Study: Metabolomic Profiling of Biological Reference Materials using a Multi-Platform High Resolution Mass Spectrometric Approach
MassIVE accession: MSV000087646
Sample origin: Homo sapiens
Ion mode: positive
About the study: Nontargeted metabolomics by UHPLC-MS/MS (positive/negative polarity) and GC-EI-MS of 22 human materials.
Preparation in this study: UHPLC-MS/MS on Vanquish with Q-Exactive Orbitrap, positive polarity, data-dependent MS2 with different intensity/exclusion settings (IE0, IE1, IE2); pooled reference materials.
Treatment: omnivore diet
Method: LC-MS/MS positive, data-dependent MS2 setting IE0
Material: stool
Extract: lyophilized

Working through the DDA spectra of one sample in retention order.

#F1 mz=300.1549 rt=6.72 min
{"msms": [[70.0651,15,"C4H8N+"],[140.0705,10,"C7H10NO2+"],[158.0809,9,"C7H12NO3+"],[181.0977,3],[209.0918,8,"C10H13N2O3+ loss of C3H9NO2"],[237.1229,17,"C12H17N2O3+ loss of CH5NO2"],[255.1329,5,"C12H19N2O4+ loss of CH3NO"],[265.1176,16,"C13H17N2O4+ loss of H2O + NH3"],[282.1447,12,"C13H20N3O4+ loss of H2O"],[283.1284,100,"C13H19N2O5+ loss of NH3"],[300.1521,6,"precursor"]]}
ID: Ion C13H22N3O5+, likely [M+H]+ of C13H21N3O5; structure open. Confidence 0.79.

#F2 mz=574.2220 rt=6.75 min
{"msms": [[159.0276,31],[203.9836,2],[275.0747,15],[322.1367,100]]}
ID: Unassigned.

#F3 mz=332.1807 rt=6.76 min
{"msms": [[72.0807,75,"C4H10N+"],[171.1490,100,"C9H19N2O+"],[199.1439,39,"C10H19N2O2+"],[233.1127,17,"C9H17N2O5+ loss of C5H9NO"],[332.1795,2,"precursor"]]}
ID: Ion C14H26N3O6+, likely [M+H]+ of C14H25N3O6; structure open. Likely class: Polypeptides. Confidence 1.00.
Structure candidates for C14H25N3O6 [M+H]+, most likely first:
  Val-Val-Asp, CC(C)C(N)C(=O)NC(C(=O)NC(CC(=O)O)C(=O)O)C(C)C: 48%
  none of these: 52%

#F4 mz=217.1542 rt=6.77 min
{"msms": [[84.0806,45,"C5H10N+"],[129.1020,74,"C6H13N2O+ loss of C4H8O2"],[140.1069,18,"C8H14NO+ loss of C2H7NO2"],[144.1018,39,"C7H14NO2+ loss of C3H7NO"],[154.1224,11,"C9H16NO+ loss of CH5NO2"],[161.1280,16,"C7H17N2O2+ loss of C3H4O"],[167.1178,14,"C9H15N2O+ loss of CH6O2"],[185.1284,10,"C9H17N2O2+ loss of CH4O"],[198.2209,4],[200.1283,24,"C10H18NO3+ loss of NH3"],[214.2741,4],[217.1541,100,"precursor"]]}
ID: Ion C10H21N2O3+, likely [M+H]+ of C10H20N2O3; structure open. Likely class: Carboxylic acids and derivatives. Confidence 0.93.
Structure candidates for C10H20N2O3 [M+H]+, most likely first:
  Lys-C4:0, CCCC(=O)NC(CCCCN)C(=O)O: 6%
  methyl (2S)-6-amino-2-(propanoylamino)hexanoate, CCC(=O)NC(CCCCN)C(=O)OC: 5%
  none of these: 89%

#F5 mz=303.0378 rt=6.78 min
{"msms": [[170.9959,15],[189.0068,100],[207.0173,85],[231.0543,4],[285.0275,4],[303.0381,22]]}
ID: No annotation.

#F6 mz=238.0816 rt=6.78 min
{"msms": [[81.0334,1,"C5H5O+"],[108.0439,1],[112.0506,1],[112.1012,1],[113.0577,4],[124.0761,1],[125.0234,1],[136.0396,2,"C7H6NO2+"],[150.1458,1],[164.0342,4,"C8H6NO3+ loss of C2H6N2O"],[168.0656,4,"C8H10NO3+ loss of C2H2N2O"],[176.1074,1],[178.0497,2,"C9H8NO3+ loss of CH4N2O"],[182.0448,1,"C8H8NO4+ loss of C2H4N2"],[192.0766,7,"C9H10N3O2+ loss of CH2O2"],[194.0928,2,"C9H12N3O2+ loss of CO2"],[203.0446,1],[220.0715,20,"C10H10N3O3+ loss of H2O"],[220.0966,2],[238.0825,100,"precursor"]]}
ID: Ion C10H12N3O4+, likely [M+H]+ of C10H11N3O4; structure open. Likely class: Carboxylic acids and derivatives. Confidence 0.86.

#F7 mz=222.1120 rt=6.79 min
{"msms": [[70.0651,1,"C4H8N+"],[107.0490,12,"C7H7O+"],[116.0704,13,"C5H10NO2+"],[163.0390,1,"C9H7O3+ loss of C3H9N"],[194.1173,2,"C11H16NO2+ loss of CO"],[203.9707,1],[204.0647,1],[204.0840,1],[213.9602,1],[222.1120,100,"precursor"]]}
ID: Ion C12H16NO3+, likely [M+H]+ of C12H15NO3; structure open. Likely class: Carboxylic acids and derivatives. Confidence 0.98.

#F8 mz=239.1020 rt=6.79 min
{"msms": [[123.0440,2,"C7H7O2+"],[136.0756,70,"C8H10NO+ tyrosine immonium"],[165.0544,41,"C9H9O3+ from *C(Cc1ccc(O)cc1)C(=O)O"],[182.0810,100,"C9H12NO3+ loss of C2H3NO"],[193.0970,54,"C10H13N2O2+ loss of CH2O2"],[221.0930,4],[222.0765,2],[239.1031,81,"precursor"]]}
ID: Putatively Gly-Tyr (C11H14N2O4, [M+H]+): NCC(O)=NC(Cc1ccc(O)cc1)C(=O)O. Compound class: Carboxylic acids and derivatives.

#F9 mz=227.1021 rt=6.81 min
{"msms": [[84.0807,4],[149.0706,4,"C8H9N2O+ loss of C2H6O3"],[150.0786,5],[151.0865,15,"C8H11N2O+ loss of C2H4O3"],[163.0864,11,"C9H11N2O+ loss of CH2O2 + H2O"],[167.0814,5,"C8H11N2O2+ loss of C2H4O2"],[181.0970,8,"C9H13N2O2+ loss of CH2O2"],[194.0685,6],[197.0919,25,"C9H13N2O3+ loss of CH2O"],[209.0918,100,"C10H13N2O3+ loss of H2O"],[227.1026,41,"precursor"]]}
ID: Ion C10H15N2O4+, likely [M+H]+ of C10H14N2O4; structure open. Likely class: Carboxylic acids and derivatives. Confidence 0.99.

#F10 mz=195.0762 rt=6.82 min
{"msms": [[70.0650,3],[80.0494,3],[125.0708,72,"C6H9N2O+ loss of C3H2O2"],[153.0657,22,"C7H9N2O2+ loss of C2H2O"],[171.0763,2],[178.0503,2],[180.0523,2],[195.0761,100,"precursor"]]}
ID: The ion is C9H11N2O3+. Confidence 0.98.

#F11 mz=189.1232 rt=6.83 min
{"msms": [[86.0963,100,"C5H12N+"],[142.1228,4],[143.1262,30],[170.9960,4],[189.1259,4]]}
ID: Ion C8H17N2O3+, likely [M+H]+ of C8H16N2O3; structure open. Likely class: Carboxylic acids and derivatives. Confidence 0.95.
Structure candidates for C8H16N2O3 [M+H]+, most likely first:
  Gly-Ile, CCC(C)C(NC(=O)CN)C(=O)O: 17%
  Gly-Leu, CC(C)CC(NC(=O)CN)C(=O)O: 5%
  none of these: 78%

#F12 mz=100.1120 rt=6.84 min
{"msms": [[55.0545,47,"C4H7+ loss of C2H7N"],[56.0497,4],[58.9980,3],[72.0808,3],[77.0084,3],[83.0854,100,"C6H11+ loss of NH3"],[100.1120,33,"precursor"]]}
ID: The ion is C6H14N+. Likely class: Organonitrogen compounds. Confidence 1.00.

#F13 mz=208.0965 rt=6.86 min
{"msms": [[102.0551,2],[124.0392,66,"C6H6NO2+ loss of C5H8O"],[148.0752,2],[149.0597,3,"C9H9O2+ loss of C2H5NO"],[162.0912,12,"C10H12NO+ loss of CH2O2"],[172.0751,5,"C11H10NO+ loss of 2 H2O"],[184.9693,3],[190.0857,10,"C11H12NO2+ loss of H2O"],[206.1114,2],[208.0965,100,"precursor"]]}
ID: Ion C11H14NO3+, likely [M+H]+ of C11H13NO3; structure open. Confidence 0.76.

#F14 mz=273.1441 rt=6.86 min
{"msms": [[68.9750,1],[92.0811,2],[128.0703,2,"C6H10NO2+"],[165.1022,2,"C9H13N2O+"],[177.1022,4,"C10H13N2O+ loss of C2H8O4"],[192.9269,1],[195.1131,2,"C10H15N2O2+ loss of C2H6O3"],[207.1122,4,"C11H15N2O2+ loss of CH6O3"],[219.1125,12,"C12H15N2O2+ loss of 3 H2O"],[227.1396,2,"C11H19N2O3+ loss of CH2O2"],[237.1232,11,"C12H17N2O3+ loss of 2 H2O"],[255.1335,32,"C12H19N2O4+ loss of H2O"],[273.1443,100,"precursor"]]}
ID: Ion C12H21N2O5+, likely [M+H]+ of C12H20N2O5; structure open. Likely class: Diazines. Confidence 0.93.
Structure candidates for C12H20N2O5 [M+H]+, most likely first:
  4-[5-(3,4-dihydroxybutyl)pyrazin-2-yl]butane-1,2,3-triol, OCC(O)CCc1cnc(CC(O)C(O)CO)cn1: 22%
  1-[6-(4-hydroxybutyl)pyrazin-2-yl]butane-1,2,3,4-tetrol, OCCCCc1cncc(C(O)C(O)C(O)CO)n1: 6%
  4-[6-(2,3-dihydroxybutyl)pyrazin-2-yl]butane-1,2,3-triol, CC(O)C(O)Cc1cncc(CC(O)C(O)CO)n1: 4%
  4-[5-(2,3-dihydroxybutyl)pyrazin-2-yl]butane-1,2,3-triol, CC(O)C(O)Cc1cnc(CC(O)C(O)CO)cn1: 3%
  none of these: 65%

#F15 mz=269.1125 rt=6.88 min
{"msms": [[56.0499,2],[114.0548,3],[117.0545,2],[142.0859,2],[153.0405,4],[183.1128,3],[185.0920,2],[197.0921,12,"C9H13N2O3+ loss of C3H4O2"],[211.1076,100,"C10H15N2O3+ loss of C2H2O2"],[241.1190,2],[269.1131,82,"precursor"]]}
ID: Ion C12H17N2O5+, likely [M+H]+ of C12H16N2O5; structure open. Confidence 0.90.

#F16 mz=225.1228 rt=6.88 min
{"msms": [[50.0298,2],[72.0808,3],[88.0757,100,"C4H10NO+"],[100.1130,4],[108.0445,7,"C6H6NO+"],[112.0503,5],[118.0860,4,"C5H12NO2+"],[126.0551,4],[142.0858,3],[150.0548,7,"C8H8NO2+ loss of C3H9NO"],[153.0408,4],[166.0497,4],[179.1177,31,"C10H15N2O+ loss of CH2O2"],[182.0278,3],[182.0815,7,"C9H12NO3+ loss of C2H5N"],[184.0510,2],[194.0814,6,"C10H12NO3+ loss of CH5N"],[200.0475,4],[202.0612,2],[207.0960,17],[207.1128,5,"C11H15N2O2+ loss of H2O"],[225.1224,76,"precursor"]]}
ID: Ion C11H17N2O3+, likely [M+H]+ of C11H16N2O3; structure open. Confidence 0.90.

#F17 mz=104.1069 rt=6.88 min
{"msms": [[58.0654,12,"C3H8N+ loss of C2H6O"],[60.0810,14,"C3H10N+ loss of C2H4O"],[61.0401,1],[62.9291,2],[97.0075,5],[104.1069,100,"precursor"]]}
ID: The ion is C5H14NO+. Likely class: Organonitrogen compounds. May be an in-source fragment. Confidence 1.00.

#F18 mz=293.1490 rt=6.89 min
{"msms": [[60.0809,2],[87.0440,57,"C4H7O2+"],[146.0599,10,"C9H8NO+"],[146.1175,5,"C7H16NO2+"],[148.0390,8,"C8H6NO2+"],[216.0650,3,"C12H10NO3+ loss of C3H11NO"],[234.0756,21,"C12H12NO4+ loss of C3H9N"],[293.1489,100,"precursor"]]}
ID: Ion C15H21N2O4+, likely [M]+ of C15H21N2O4; structure open. Confidence 0.88.
Structure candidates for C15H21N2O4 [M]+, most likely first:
  C[N+](C)(C)CCOC(=O)CC1(O)C(=O)Nc2ccccc21 (in silico): 23%
  none of these: 77%

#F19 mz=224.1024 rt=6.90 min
{"msms": [[112.0504,27,"C4H6N3O+"],[114.0662,2],[116.9660,2],[139.9821,3],[156.9974,4],[164.0817,10,"C8H10N3O+ loss of C2H4O2"],[178.0722,2],[199.0444,4],[201.0601,2],[206.0924,100,"C10H12N3O2+ loss of H2O"]]}
ID: Ion C10H14N3O3+, likely [M+H]+ of C10H13N3O3; structure open. Confidence 0.77.

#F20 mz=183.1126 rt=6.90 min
{"msms": [[56.0498,3],[83.0602,22,"C4H7N2+"],[86.0601,2],[90.9477,2],[96.0443,5,"C5H6NO+ loss of C4H9NO"],[98.0598,8,"C5H8NO+ loss of C4H7NO"],[100.0756,37,"C5H10NO+ loss of C4H5NO"],[101.0596,4,"C5H9O2+ loss of C4H6N2"],[105.0329,2],[113.9638,13],[123.0914,18,"C7H11N2+ loss of C2H4O2"],[124.0756,80,"C7H10NO+ loss of C2H5NO"],[131.9742,7],[137.0603,2],[140.9821,4],[141.1021,19,"C7H13N2O+ loss of C2H2O"],[141.9585,3],[155.9741,4],[159.9689,6],[165.1014,3],[177.9570,3],[183.1128,100,"precursor"]]}
ID: The ion is C9H15N2O2+. Confidence 0.97.
Structure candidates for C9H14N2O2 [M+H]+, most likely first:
  CC(=O)NCCCN1CC=CC1=O (in silico): 9%
  CC#CC(=O)NCCCNC(C)=O (in silico): 4%
  none of these: 87%

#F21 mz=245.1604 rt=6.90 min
{"msms": [[60.0558,1],[70.0652,4,"C4H8N+"],[72.0807,1,"C4H10N+"],[84.0805,1,"C5H10N+"],[88.0755,1,"C4H10NO+"],[112.0868,3,"C5H10N3+"],[113.0709,4,"C5H9N2O+"],[115.0864,6,"C5H11N2O+"],[116.0704,5,"C5H10NO2+"],[142.1223,1,"C8H16NO+"],[158.0923,13,"C6H12N3O2+ loss of C4H9NO"],[167.1175,1,"C9H15N2O+ loss of CH6N2O2"],[175.1189,13,"C6H15N4O2+ loss of C4H6O"],[181.1332,1],[185.1282,7,"C9H17N2O2+ loss of CH4N2O"],[186.1122,15,"C9H16NO3+ loss of CH5N3"],[199.0719,1],[199.1079,1,"C9H15N2O3+ loss of CH6N2"],[199.1441,2],[227.1507,3,"C10H19N4O2+ loss of H2O"],[228.1340,17,"C10H18N3O3+ loss of NH3"],[245.1605,100,"precursor"]]}
ID: Ion C10H21N4O3+, likely [M+H]+ of C10H20N4O3; structure open. Likely class: Carboxylic acids and derivatives. Confidence 0.94.
Structure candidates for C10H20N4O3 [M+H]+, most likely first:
  C4:0 N-Acyl Arginine, CCCC(=O)NC(CCCNC(=N)N)C(=O)O (in silico): 11%
  none of these: 89%

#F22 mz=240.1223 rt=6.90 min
{"msms": [[85.0649,2],[110.0600,4,"C6H8NO+"],[112.0395,3],[112.0756,5,"C6H10NO+"],[122.0145,2],[126.0913,7,"C7H12NO+"],[140.0341,100,"C6H6NO3+"],[167.0702,8,"C9H11O3+ loss of C3H7NO"],[181.0974,2],[194.0811,2],[194.1178,5,"C11H16NO2+ loss of CH2O2"],[204.1022,5,"C12H14NO2+ loss of 2 H2O"],[222.0754,3],[222.1113,3],[240.1228,67,"precursor"]]}
ID: Ion C12H18NO4+, likely [M+H]+ of C12H17NO4; structure open. Confidence 0.75.

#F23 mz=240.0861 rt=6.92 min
{"msms": [[110.0601,4,"C6H8NO+"],[112.0391,3],[112.0756,3],[126.0910,5,"C7H12NO+"],[140.0342,100,"C6H6NO3+"],[158.1506,2],[163.0954,3],[167.0705,4],[181.0972,5],[194.0805,3],[199.7909,2],[204.1012,4],[222.0754,3],[222.1117,5],[222.1318,4],[223.1435,4],[240.0858,48,"precursor"]]}
ID: Ion C11H14NO5+, likely [M+H]+ of C11H13NO5; structure open. Likely class: Pyridines and derivatives. Confidence 0.94.

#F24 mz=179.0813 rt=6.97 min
{"msms": [[109.0525,2],[110.0603,2],[123.0916,8,"C7H11N2+ loss of C2O2"],[124.0755,4,"C7H10NO+ loss of C2HNO"],[136.0631,74,"C7H8N2O+•"],[147.0553,8,"C8H7N2O+ loss of CH4O"],[151.0865,69,"C8H11N2O+ loss of CO"],[152.0707,7,"C8H10NO2+ loss of HCN"],[161.0706,6,"C9H9N2O+ loss of H2O"],[164.0579,27,"C8H8N2O2+•"],[179.0810,100,"precursor"]]}
ID: The ion is C9H11N2O2+. Confidence 0.99.

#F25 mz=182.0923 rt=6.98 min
{"msms": [[67.0544,1],[70.0654,1],[94.0651,5,"C6H8N+ loss of C2H4N2O2"],[116.9660,5],[136.0868,11,"C7H10N3+ loss of CH2O2"],[139.9822,9],[154.0974,24,"C7H12N3O+ loss of CO"],[156.9976,2],[164.0702,1],[182.0924,100,"precursor"]]}
ID: Ion C8H12N3O2+, likely [M+H]+ of C8H11N3O2; structure open. Confidence 0.95.
